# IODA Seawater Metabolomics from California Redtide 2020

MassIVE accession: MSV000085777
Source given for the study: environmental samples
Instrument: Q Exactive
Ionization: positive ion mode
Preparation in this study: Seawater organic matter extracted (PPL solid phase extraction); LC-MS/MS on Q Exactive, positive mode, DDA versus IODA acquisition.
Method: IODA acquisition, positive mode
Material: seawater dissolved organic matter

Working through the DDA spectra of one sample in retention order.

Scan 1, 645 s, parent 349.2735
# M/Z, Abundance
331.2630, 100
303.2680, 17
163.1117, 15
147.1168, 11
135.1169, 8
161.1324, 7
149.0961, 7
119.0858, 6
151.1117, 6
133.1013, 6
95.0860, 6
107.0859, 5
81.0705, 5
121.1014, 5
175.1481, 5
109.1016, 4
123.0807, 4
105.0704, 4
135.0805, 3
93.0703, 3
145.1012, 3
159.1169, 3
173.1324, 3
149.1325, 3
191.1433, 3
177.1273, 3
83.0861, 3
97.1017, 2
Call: Composition C22H37O3+; not identified further.
Peaks: 81.0705: C6H9+; 95.0860: C7H11+; 107.0859: C8H11+; 109.1016: C8H13+; 119.0858: C9H11+; 135.1169: C10H15+; 147.1168: C11H15+; 149.0961: C10H13O+; 151.1117: C10H15O+; 161.1324: C12H17+; 163.1117: C11H15O+; 175.1481: C13H19+; 303.2680: C21H35O+ loss of CH2O2; 331.2630: C22H35O2+ loss of H2O
Candidates for C22H36O3 [M+H]+, with the chance of each: 6% CC=Cc1oc(CCCCCCCCCCCCC(=O)O)c(C)c1C (in silico); 6% CCCC=Cc1oc(CCCCCCCCCCC(=O)O)c(C)c1C; 88% none of these

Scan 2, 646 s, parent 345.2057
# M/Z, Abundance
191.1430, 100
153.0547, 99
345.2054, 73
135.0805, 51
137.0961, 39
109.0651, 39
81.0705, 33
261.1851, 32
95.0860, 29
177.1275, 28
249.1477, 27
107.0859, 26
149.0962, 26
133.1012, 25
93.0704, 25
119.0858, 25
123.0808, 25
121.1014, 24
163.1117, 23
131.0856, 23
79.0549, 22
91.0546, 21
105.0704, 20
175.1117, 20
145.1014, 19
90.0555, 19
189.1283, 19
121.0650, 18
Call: Composition C21H29O4+; not identified further.
Peaks: 79.0549: C6H7+; 81.0705: C6H9+; 91.0546: C7H7+; 93.0704: C7H9+; 95.0860: C7H11+; 105.0704: C8H9+; 107.0859: C8H11+; 109.0651: C7H9O+; 119.0858: C9H11+; 121.0650: C8H9O+; 123.0808: C8H11O+; 131.0856: C10H11+; 135.0805: C9H11O+; 137.0961: C9H13O+; 149.0962: C10H13O+; 153.0547: C8H9O3+; 163.1117: C11H15O+; 175.1117: C12H15O+; 177.1275: C12H17O+; 189.1283: C13H17O+; 191.1430: C13H19O+; 261.1851: C17H25O2+ loss of C4H4O2; 345.2054: precursor

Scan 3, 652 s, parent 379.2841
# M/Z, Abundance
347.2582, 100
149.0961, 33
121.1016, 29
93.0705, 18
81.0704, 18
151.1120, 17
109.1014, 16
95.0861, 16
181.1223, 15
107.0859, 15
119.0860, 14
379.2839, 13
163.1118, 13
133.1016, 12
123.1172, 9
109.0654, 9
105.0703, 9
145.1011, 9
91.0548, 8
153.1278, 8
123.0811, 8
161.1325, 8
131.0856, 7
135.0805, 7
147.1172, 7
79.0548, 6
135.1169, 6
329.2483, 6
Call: Composition C23H39O4+; not identified further.
Peaks: 79.0548: C6H7+; 81.0704: C6H9+; 91.0548: C7H7+; 93.0705: C7H9+; 95.0861: C7H11+; 105.0703: C8H9+; 107.0859: C8H11+; 109.0654: C7H9O+; 109.1014: C8H13+; 119.0860: C9H11+; 123.0811: C8H11O+; 123.1172: C9H15+; 131.0856: C10H11+; 135.0805: C9H11O+; 135.1169: C10H15+; 147.1172: C11H15+; 149.0961: C10H13O+; 151.1120: C10H15O+; 153.1278: C10H17O+; 161.1325: C12H17+; 163.1118: C11H15O+; 181.1223: C11H17O2+; 329.2483: C22H33O2+ loss of CH6O2; 347.2582: C22H35O3+ loss of CH4O; 379.2839: precursor
